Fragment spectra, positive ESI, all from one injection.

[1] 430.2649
87.044 ... 100 C4H7O2+
89.060 ... 24 C4H9O2+
103.039 ... 5 C4H7O3+
133.086 ... 16 C6H13O3+
141.105 ... 4
Ion C18H40NO10+, likely [M+NH4]+ of C18H36O10; structure open. (p = 0.99). Elutes at 129 s.
Candidates for C18H36O10 [M+NH4]+, with the chance of each: CC(=O)OCCOCCOCCOCCOCCOCCOCCOCCO (in silico) (0.19); OCCOCCOCCOC=COCCOCCOCCOCCOCCO (0.04); something else (0.77)

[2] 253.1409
87.044 ... 21 C4H7O2+ (loss of C8H15NaO2)
93.070 ... 16 C7H9+ (loss of C5H13NaO4)
95.085 ... 12 C7H11+ (loss of C5H11NaO4)
107.086 ... 18 C8H11+ (loss of C4H11NaO4)
109.101 ... 18 C8H13+ (loss of C4H9NaO4)
119.085 ... 14 C9H11+ (loss of C3H11NaO4)
123.042 ... 19 C5H8NaO2+ (loss of C7H14O2)
151.111 ... 14 C10H15O+ (loss of C2H7NaO3)
165.090 ... 88 C8H14NaO2+ (loss of C4H8O2)
207.121 ... 20
229.075 ... 13
236.166 ... 12
245.032 ... 13
253.142 ... 100 precursor
Ion C12H22NaO4+, likely [M+Na]+ of C12H22O4; structure open. (p = 0.97). Elutes at 153 s.
Candidates for C12H22O4 [M+Na]+, with the chance of each: Dodecanedioic acid, O=C(O)CCCCCCCCCCC(=O)O (0.34); something else (0.66)

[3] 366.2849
57.034 ... 100 C3H5O+
59.050 ... 26 C3H7O+
81.070 ... 6 C6H9+
99.080 ... 21 C6H11O+
115.075 ... 11 C6H11O2+
117.091 ... 6 C6H13O2+
157.123 ... 36 C9H17O2+
349.258 ... 9 C18H37O6+ (loss of NH3)
Ion C18H40NO6+, likely [M+NH4]+ of C18H36O6; structure open. (p = 0.99). Elutes at 206 s.
Candidates for C18H36O6 [M+NH4]+, with the chance of each: C=CCOCC(C)OCC(C)OCC(C)OCC(C)OCC(C)O (0.38); C=CCOC(C)COC(C)COC(C)COC(C)COC(C)CO (0.17); CC1COC(C)COC(C)COC(C)COC(C)COC(C)CO1 (0.16); something else (0.29)

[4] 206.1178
59.050 ... 2
69.070 ... 2
107.086 ... 3 C8H11+ (loss of C4H5NO2)
135.080 ... 52 C9H11O+ (loss of C3H5NO)
136.084 ... 2
161.100 ... 24
188.107 ... 3 C12H14NO+ (loss of H2O)
206.118 ... 100 precursor
Ion formula C12H16NO2+; adduct and structure open. (p = 1.00). Elutes at 122 s.

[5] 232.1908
81.070 ... 44 C6H9+ (loss of C6H17NO3)
83.086 ... 16 C6H11+ (loss of C6H15NO3)
84.960 ... 26
85.065 ... 24 C5H9O+ (loss of C7H17NO2)
95.086 ... 63 C7H11+ (loss of C5H15NO3)
97.065 ... 19 C6H9O+ (loss of C6H17NO2)
119.086 ... 21 C9H11+ (loss of C3H15NO3)
133.102 ... 30 C10H13+ (loss of C2H13NO3)
137.133 ... 16 C10H17+ (loss of C2H9NO3)
161.133 ... 100 C12H17+ (loss of H9NO3)
179.143 ... 75 C12H19O+ (loss of 2 H2O + NH3)
196.170 ... 36 C12H22NO+ (loss of 2 H2O)
197.154 ... 19 C12H21O2+ (loss of H2O + NH3)
214.181 ... 54 C12H24NO2+ (loss of H2O)
Ion formula C12H26NO3+; adduct and structure open. (p = 0.97). Elutes at 122 s.

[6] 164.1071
72.045 ... 43 C3H6NO+ (loss of C7H8)
93.070 ... 9 C7H9+ (loss of C3H5NO)
109.065 ... 2
119.049 ... 62 C8H7O+ (loss of C2H7N)
120.052 ... 3
164.107 ... 100 precursor
Ion C10H14NO+, likely [M+H]+ of C10H13NO; structure open. (p = 0.96). Elutes at 151 s.
Candidates for C10H13NO [M+H]+, with the chance of each: N,N,4-trimethylbenzamide, Cc1ccc(C(=O)N(C)C)cc1 (0.09); n,n,3-trimethylbenzamide, Cc1cccc(C(=O)N(C)C)c1 (0.08); N,N-dimethylcyclohepta-2,4,6-triene-1-carboxamide, CN(C)C(=O)C1C=CC=CC=C1 (0.04); something else (0.79)

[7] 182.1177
69.034 ... 4
72.045 ... 13 C3H6NO+ (loss of C7H10O)
72.081 ... 14 C4H10N+ (loss of C6H6O2)
72.937 ... 3
100.076 ... 34 C5H10NO+ (loss of C5H6O)
109.029 ... 100 C6H5O2+ (loss of C4H11N)
113.964 ... 32
131.974 ... 15
141.959 ... 6
159.969 ... 6
182.118 ... 59 precursor
Ion C10H16NO2+, likely [M+H]+ of C10H15NO2; structure open. (p = 0.96). Elutes at 167 s.
Candidates for C10H15NO2 [M+H]+, with the chance of each: N,N-diethyl-5-methylfuran-3-carboxamide, CCN(CC)C(=O)c1coc(C)c1 (0.37); N,N-diethyl-2-methylfuran-3-carboxamide, CCN(CC)C(=O)c1ccoc1C (0.21); N,N-diethyl-3-methylfuran-2-carboxamide, CCN(CC)C(=O)c1occc1C (0.09); something else (0.33)

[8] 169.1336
57.070 ... 12 C4H9+ (loss of C5H8N2O)
58.066 ... 100 C3H8N+ (loss of C6H9NO)
72.081 ... 27 C4H10N+ (loss of C5H7NO)
86.060 ... 13 C4H8NO+ (loss of C5H9N)
142.123 ... 13 C8H16NO+ (loss of HCN)
Ion formula C9H17N2O+; adduct and structure open. (p = 1.00). Elutes at 127 s.

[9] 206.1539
69.070 ... 2 C5H9+ (loss of C8H11NO)
74.097 ... 17 C4H12N+ (loss of C9H8O)
79.002 ... 2
80.948 ... 3
83.086 ... 2 C6H11+ (loss of C7H9NO)
100.076 ... 3 C5H10NO+ (loss of C8H10)
105.034 ... 3 C7H5O+ (loss of C6H15N)
105.070 ... 11 C8H9+ (loss of C5H11NO)
115.965 ... 2
125.097 ... 2 C8H13O+ (loss of C5H7N)
165.115 ... 3 C10H15NO+•
166.097 ... 2
190.099 ... 2
206.154 ... 100 precursor
Ion C13H20NO+, likely [M+H]+ of C13H19NO; structure open. (p = 0.96). Elutes at 200 s.

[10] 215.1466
57.070 ... 2 C4H9+ (loss of C8H14OS)
62.990 ... 2 CH3OS+ (loss of C11H20)
67.055 ... 3 C5H7+ (loss of C7H16OS)
69.070 ... 4 C5H9+ (loss of C7H14OS)
77.006 ... 9 C2H5OS+ (loss of C10H18)
81.070 ... 7 C6H9+ (loss of C6H14OS)
83.086 ... 8 C6H11+ (loss of C6H12OS)
91.021 ... 4 C3H7OS+ (loss of C9H16)
95.086 ... 15 C7H11+ (loss of C5H12OS)
97.101 ... 3 C7H13+ (loss of C5H10OS)
109.101 ... 16 C8H13+ (loss of C4H10OS)
123.117 ... 3 C9H15+ (loss of C3H8OS)
165.164 ... 4 C12H21+ (loss of H2OS)
215.147 ... 100 precursor
Ion C12H23OS+, likely [M+H]+ of C12H22OS; structure open. (p = 0.91). Elutes at 197 s.

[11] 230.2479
57.070 ... 7 C4H9+ (loss of C10H23NO)
62.060 ... 7 C2H8NO+ (loss of C12H24)
69.070 ... 4 C5H9+ (loss of C9H23NO)
71.086 ... 4 C5H11+ (loss of C9H21NO)
77.006 ... 3
81.070 ... 5 C6H9+ (loss of C8H23NO)
83.086 ... 5 C6H11+ (loss of C8H21NO)
95.086 ... 6 C7H11+ (loss of C7H21NO)
97.101 ... 4 C7H13+ (loss of C7H19NO)
109.101 ... 4 C8H13+ (loss of C6H19NO)
123.117 ... 4 C9H15+ (loss of C5H17NO)
163.148 ... 5
212.237 ... 6 C14H30N+ (loss of H2O)
230.248 ... 100 precursor
Ion formula probably C14H32NO+. (p = 0.89). Elutes at 211 s.

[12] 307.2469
55.055 ... 15 C4H7+
59.061 ... 4
73.065 ... 100 C4H9O+
97.065 ... 3
101.071 ... 26
113.060 ... 11 C6H9O2+ (loss of C10H26O3)
145.123 ... 4
Ion formula C16H35O5+; adduct and structure open. (p = 0.92). Elutes at 158 s.
Candidates for C16H34O5 [M+H]+, with the chance of each: 4-[4-[4-(4-hydroxybutoxy)butoxy]butoxy]butan-1-ol, OCCCCOCCCCOCCCCOCCCCO (0.12); something else (0.88)

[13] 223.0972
73.029 ... 6 C3H5O2+ (loss of C9H10O2)
113.964 ... 9
141.958 ... 7
149.024 ... 100 C8H5O3+ (loss of C4H10O)
150.027 ... 5
155.974 ... 6
159.969 ... 9
163.058 ... 10
165.128 ... 6
172.124 ... 4
173.132 ... 4
177.073 ... 16
177.956 ... 5
200.973 ... 5
Ion C12H15O4+, likely [M+H]+ of C12H14O4; structure open. (p = 0.91). Elutes at 193 s.
Candidates for C12H14O4 [M+H]+, with the chance of each: Monobutyl phthalate, CCCCOC(=O)c1ccccc1C(=O)O (0.12); Diethyl phthalate, CCOC(=O)c1ccccc1C(=O)OCC (0.06); something else (0.82)

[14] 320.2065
67.055 ... 7 C5H7+
81.070 ... 52 C6H9+
95.086 ... 4
123.117 ... 100 C9H15+ (loss of C6H15NO6)
124.120 ... 5
183.138 ... 7 C11H19O2+ (loss of C4H11NO4)
236.176 ... 44
243.159 ... 12 C13H23O4+ (loss of C2H7NO2)
Ion C15H30NO6+, likely [M+NH4]+ of C15H26O6; structure open. (p = 0.96). Elutes at 226 s.
Candidates for C15H26O6 [M+NH4]+, with the chance of each: 2,2-bis(acetyloxymethyl)heptyl acetate, CCCCCC(COC(C)=O)(COC(C)=O)COC(C)=O (0.32); (6,7-diacetyloxy-5-ethylheptyl) acetate, CCC(CCCCOC(C)=O)C(COC(C)=O)OC(C)=O (0.04); CCCCCCC(OC(C)=O)C(COC(C)=O)OC(C)=O (in silico) (0.04); something else (0.60)

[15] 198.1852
55.055 ... 27 C4H7+ (loss of C8H17NO)
67.055 ... 25 C5H7+ (loss of C7H17NO)
69.070 ... 42 C5H9+ (loss of C7H15NO)
74.097 ... 34
74.931 ... 35
81.070 ... 68 C6H9+ (loss of C6H15NO)
83.086 ... 57 C6H11+ (loss of C6H13NO)
95.086 ... 100 C7H11+ (loss of C5H13NO)
97.065 ... 33 C6H9O+ (loss of C6H15N)
97.101 ... 27 C7H13+ (loss of C5H11NO)
121.101 ... 27 C9H13+ (loss of C3H11NO)
163.149 ... 43 C12H19+ (loss of H2O + NH3)
181.159 ... 29 C12H21O+ (loss of NH3)
198.186 ... 41 precursor
Ion formula C12H24NO+; adduct and structure open. (p = 1.00). Elutes at 182 s.

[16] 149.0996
55.055 ... 3
57.070 ... 36 C4H9+ (loss of C3H8OS)
93.037 ... 100 C3H9OS+ (loss of C4H8)
99.003 ... 4
107.053 ... 4
122.019 ... 13
149.099 ... 4 precursor
Ion C7H17OS+, likely [M+H]+ of C7H16OS; structure open. (p = 0.96). Elutes at 121 s.

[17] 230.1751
109.101 ... 6 C8H13+ (loss of C4H11NO3)
111.080 ... 6 C7H11O+ (loss of C5H13NO2)
119.086 ... 7 C9H11+ (loss of C3H13NO3)
121.101 ... 23 C9H13+ (loss of C3H11NO3)
135.117 ... 5 C10H15+ (loss of C2H9NO3)
137.096 ... 33 C9H13O+ (loss of C3H11NO2)
149.133 ... 20 C11H17+ (loss of CH7NO3)
153.128 ... 4 C10H17O+ (loss of C2H7NO2)
159.117 ... 4
177.128 ... 34 C12H17O+ (loss of 2 H2O + NH3)
189.131 ... 5
195.138 ... 100 C12H19O2+ (loss of H2O + NH3)
196.142 ... 6
213.149 ... 12 C12H21O3+ (loss of NH3)
Level 3: related to the [M+NH4]+ ion of 2-((1S)-1-Hydroxypentyl)-4-methoxy-2,3-dihydropyran-6-one, CCCCC(O)C1CC(OC)=CC(=O)O1, with +CH2 -O (-1.9793 Da). So [M+NH4]+ of C12H20O3. Treat the relationship as a lead only. Elutes at 171 s.

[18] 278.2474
67.055 ... 63 C5H7+
81.070 ... 100 C6H9+ (loss of C12H23NO)
93.070 ... 29 C7H9+ (loss of C11H23NO)
95.086 ... 100 C7H11+ (loss of C11H21NO)
107.086 ... 31 C8H11+ (loss of C10H21NO)
109.101 ... 56 C8H13+ (loss of C10H19NO)
121.101 ... 34 C9H13+ (loss of C9H19NO)
123.117 ... 30 C9H15+ (loss of C9H17NO)
135.117 ... 32 C10H15+ (loss of C8H17NO)
149.133 ... 22 C11H17+ (loss of C7H15NO)
163.148 ... 22 C12H19+ (loss of C6H13NO)
243.211 ... 37 C18H27+ (loss of H2O + NH3)
261.221 ... 56 C18H29O+ (loss of NH3)
278.247 ... 21 precursor
Ion formula C18H32NO+; adduct and structure open. (p = 0.98). Elutes at 239 s.

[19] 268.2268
67.055 ... 47 C5H7+
69.070 ... 22 C5H9+ (loss of C11H21NO2)
81.070 ... 100 C6H9+ (loss of C10H21NO2)
83.086 ... 24 C6H11+ (loss of C10H19NO2)
95.086 ... 91 C7H11+ (loss of C9H19NO2)
99.080 ... 18 C6H11O+ (loss of C10H19NO)
107.086 ... 23 C8H11+ (loss of C8H19NO2)
109.101 ... 74 C8H13+ (loss of C8H17NO2)
121.101 ... 36 C9H13+ (loss of C7H17NO2)
123.117 ... 33 C9H15+ (loss of C7H15NO2)
135.117 ... 28 C10H15+ (loss of C6H15NO2)
227.146 ... 19
251.165 ... 19
251.201 ... 38 C16H27O2+ (loss of NH3)
Ion formula C16H30NO2+; adduct and structure open. (p = 0.98). Elutes at 209 s.

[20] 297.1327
57.034 ... 6 C3H5O+
67.055 ... 6 C5H7+
81.070 ... 11 C6H9+
95.086 ... 16 C7H11+
105.070 ... 3
107.085 ... 4 C8H11+ (loss of C7H10O6)
109.101 ... 12 C8H13+ (loss of C7H8O6)
121.101 ... 5 C9H13+ (loss of C6H8O6)
123.117 ... 5 C9H15+ (loss of C6H6O6)
133.065 ... 100 C9H9O+ (loss of C6H12O5)
134.068 ... 6
261.222 ... 4
279.232 ... 13
Ion C15H21O6+, likely [M+H]+ of C15H20O6; structure open. (p = 0.73). Elutes at 228 s.

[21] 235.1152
55.055 ... 1 C4H7+ (loss of C10H12OS)
57.070 ... 5 C4H9+ (loss of C10H10OS)
69.070 ... 2 C5H9+ (loss of C9H10OS)
147.026 ... 6 C9H7S+ (loss of C5H12O)
149.042 ... 2 C9H9S+ (loss of C5H10O)
161.042 ... 25 C10H9S+ (loss of C4H10O)
175.058 ... 34 C11H11S+ (loss of C3H8O)
176.061 ... 2
179.106 ... 2
185.132 ... 11 C14H17+ (loss of H2OS)
189.074 ... 11 C12H13S+ (loss of C2H6O)
217.105 ... 5 C14H17S+ (loss of H2O)
218.112 ... 3
235.115 ... 100 precursor
Ion formula C14H19OS+; adduct and structure open. (p = 0.99). Elutes at 204 s.

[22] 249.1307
69.070 ... 4 C5H9+ (loss of C10H12OS)
83.086 ... 3 C6H11+ (loss of C9H10OS)
161.042 ... 13 C10H9S+ (loss of C5H12O)
162.043 ... 7
163.058 ... 4 C10H11S+ (loss of C5H10O)
175.058 ... 29 C11H11S+ (loss of C4H10O)
176.062 ... 3
189.074 ... 24 C12H13S+ (loss of C3H8O)
199.148 ... 7 C15H19+ (loss of H2OS)
203.089 ... 6 C13H15S+ (loss of C2H6O)
231.120 ... 3 C15H19S+ (loss of H2O)
231.174 ... 4
232.127 ... 4 C15H20S+•
249.131 ... 100 precursor
Ion formula C15H21OS+; adduct and structure open. (p = 0.99). Elutes at 216 s.

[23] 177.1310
57.070 ... 100 C4H9+ (loss of C5H12OS)
58.066 ... 8
71.086 ... 23 C5H11+ (loss of C4H10OS)
79.021 ... 76 C2H7OS+ (loss of C7H14)
85.101 ... 26 C6H13+ (loss of C3H8OS)
88.022 ... 7
93.037 ... 53 C3H9OS+ (loss of C6H12)
107.053 ... 37 C4H11OS+ (loss of C5H10)
118.087 ... 9
119.049 ... 22
128.951 ... 14
146.962 ... 7
172.953 ... 7
177.131 ... 13 precursor
Ion C9H21OS+, likely [M+H]+ of C9H20OS; structure open. (p = 0.95). Elutes at 175 s.
Candidates for C9H20OS [M+H]+, with the chance of each: 1-hydroxysulfanylnonane, CCCCCCCCCSO (0.23); something else (0.77)

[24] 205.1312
113.964 ... 2
178.120 ... 74 C9H17NNaO+ (loss of HCN)
179.124 ... 4
205.131 ... 100 precursor
Ion formula C10H18N2NaO+; adduct and structure open. (p = 0.94). Elutes at 149 s.

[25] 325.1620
67.055 ... 5 C5H7+
81.070 ... 57 C6H9+
87.044 ... 4
93.070 ... 4
95.085 ... 5 C7H11+
121.102 ... 4
123.117 ... 100 C9H15+
124.120 ... 4
149.133 ... 3
243.161 ... 3
264.267 ... 5
265.141 ... 46 C13H22NaO4+ (loss of C2H4O2)
285.130 ... 4
325.162 ... 96 precursor
Ion C15H26NaO6+, likely [M+Na]+ of C15H26O6; structure open. Class: Carboxylic acids and derivatives. (p = 0.96). Elutes at 226 s.
Candidates for C15H26O6 [M+Na]+, with the chance of each: (3,6-diacetyloxy-2,4-dimethylheptyl) acetate, CC(=O)OCC(C)C(OC(C)=O)C(C)CC(C)OC(C)=O (0.05); [(3R,4S,6R)-4,6-diacetyloxy-7-methyloctan-3-yl] acetate, CCC(OC(C)=O)C(CC(OC(C)=O)C(C)C)OC(C)=O (0.04); CCCCCC(OC(C)=O)C(CCOC(C)=O)OC(C)=O (in silico) (0.03); something else (0.88)

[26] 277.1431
55.055 ... 11 C4H7+
57.070 ... 22 C4H9+
133.065 ... 4
149.023 ... 100 C8H5O3+ (loss of C8H16O)
150.027 ... 4
161.060 ... 3
175.076 ... 13 C11H11O2+ (loss of C5H10O2)
203.070 ... 10 C12H11O3+ (loss of C4H10O)
277.143 ... 4 precursor
Ion formula C16H21O4+; adduct and structure open. (p = 1.00). Elutes at 220 s.

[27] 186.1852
71.086 ... 22 C5H11+ (loss of C6H13NO)
84.960 ... 2
116.107 ... 60 C6H14NO+ (loss of C5H10)
186.185 ... 100 precursor
Ion C11H24NO+, likely [M+H]+ of C11H23NO; structure open. (p = 0.97). Elutes at 230 s.
Candidates for C11H23NO [M+H]+, with the chance of each: CCC(C)CNC(=O)C(C)C(C)C (in silico) (0.12); N-[(2S)-2-methylbutyl]hexanamide, CCCCCC(=O)NCC(C)CC (0.08); 3-methyl-N-(2-methylbutyl)pentanamide, CCC(C)CNC(=O)CC(C)CC (0.08); N-pentylhexanamide, CCCCCNC(=O)CCCCC (0.07); something else (0.65)

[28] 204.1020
57.070 ... 10 C4H9+ (loss of C8H5NO2)
94.065 ... 26 C6H8N+ (loss of C6H6O2)
111.044 ... 100 C6H7O2+ (loss of C6H7N)
130.029 ... 7
139.983 ... 3
148.039 ... 33 C8H6NO2+ (loss of C4H8)
204.103 ... 24 precursor
Ion formula C12H14NO2+; adduct and structure open. (p = 0.99). Elutes at 138 s.

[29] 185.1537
69.070 ... 18 C5H9+ (loss of C6H12O2)
83.086 ... 16 C6H11+ (loss of C5H10O2)
84.960 ... 71
85.065 ... 27 C5H9O+ (loss of C6H12O)
102.970 ... 18
107.085 ... 17 C8H11+ (loss of C3H10O2)
109.101 ... 25 C8H13+ (loss of C3H8O2)
117.980 ... 13
123.117 ... 100 C9H15+ (loss of C2H6O2)
127.112 ... 11 C8H15O+ (loss of C3H6O)
143.997 ... 14
149.133 ... 22 C11H17+ (loss of 2 H2O)
162.008 ... 15
167.143 ... 19 C11H19O+ (loss of H2O)
Ion C11H21O2+, likely [M+H]+ of C11H20O2; structure open. (p = 0.93). Elutes at 181 s.
Candidates for C11H20O2 [M+H]+, with the chance of each: undecane-2,9-dione, CCC(=O)CCCCCCC(C)=O (0.10); CCC(=O)C1(C)CC(O)CC1(C)C (0.04); something else (0.86)

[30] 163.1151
50.990 ... 7 H3OS+ (loss of C8H16)
57.070 ... 14 C4H9+ (loss of C4H10OS)
69.070 ... 20 C5H9+ (loss of C3H10OS)
71.086 ... 23 C5H11+ (loss of C3H8OS)
79.021 ... 100 C2H7OS+ (loss of C6H12)
80.945 ... 3
85.101 ... 23 C6H13+ (loss of C2H6OS)
116.966 ... 10
121.068 ... 28 C5H13OS+ (loss of C3H6)
139.982 ... 24
140.030 ... 4
163.115 ... 12 precursor
Ion C8H19OS+, likely [M+H]+ of C8H18OS; structure open. (p = 0.90). Elutes at 156 s.

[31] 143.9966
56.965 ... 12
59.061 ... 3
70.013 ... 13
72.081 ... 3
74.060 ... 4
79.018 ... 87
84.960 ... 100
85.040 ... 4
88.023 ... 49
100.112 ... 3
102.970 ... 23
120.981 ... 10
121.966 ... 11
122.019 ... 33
No confident match or formula. Elutes at 150 s.

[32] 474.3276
59.050 ... 12 C3H7O+
87.044 ... 20 C4H7O2+
89.060 ... 100 C4H9O2+
101.059 ... 4
103.075 ... 10 C5H11O2+
131.071 ... 3
133.086 ... 58 C6H13O3+
147.102 ... 12 C7H15O3+
177.112 ... 11 C8H17O4+
191.127 ... 4 C9H19O4+
Ion C21H48NO10+, likely [M+NH4]+ of C21H44O10; structure open. Class: Organooxygen compounds. (p = 0.99). Elutes at 141 s.
Candidates for C21H44O10 [M+NH4]+, with the chance of each: CCOCCOCCOCCOCCOCCOCCOCCOCCOCCOC (0.12); something else (0.88)

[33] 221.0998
90.977 ... 11
147.027 ... 10 C9H7S+ (loss of C4H10O)
161.042 ... 56 C10H9S+ (loss of C3H8O)
170.109 ... 3
171.117 ... 4 C13H15+ (loss of H2OS)
175.058 ... 13 C11H11S+ (loss of C2H6O)
203.090 ... 7 C13H15S+ (loss of H2O)
204.096 ... 4
221.100 ... 100 precursor
Ion C13H17OS+, likely [M+H]+ of C13H16OS; structure open. (p = 0.93). Elutes at 184 s.

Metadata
Source given for the study: environmental samples
Instrument: Q Exactive
Preparation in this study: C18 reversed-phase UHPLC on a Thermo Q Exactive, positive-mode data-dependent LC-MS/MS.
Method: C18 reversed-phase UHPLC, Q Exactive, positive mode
Project: EMP 500 Metabolomics
MassIVE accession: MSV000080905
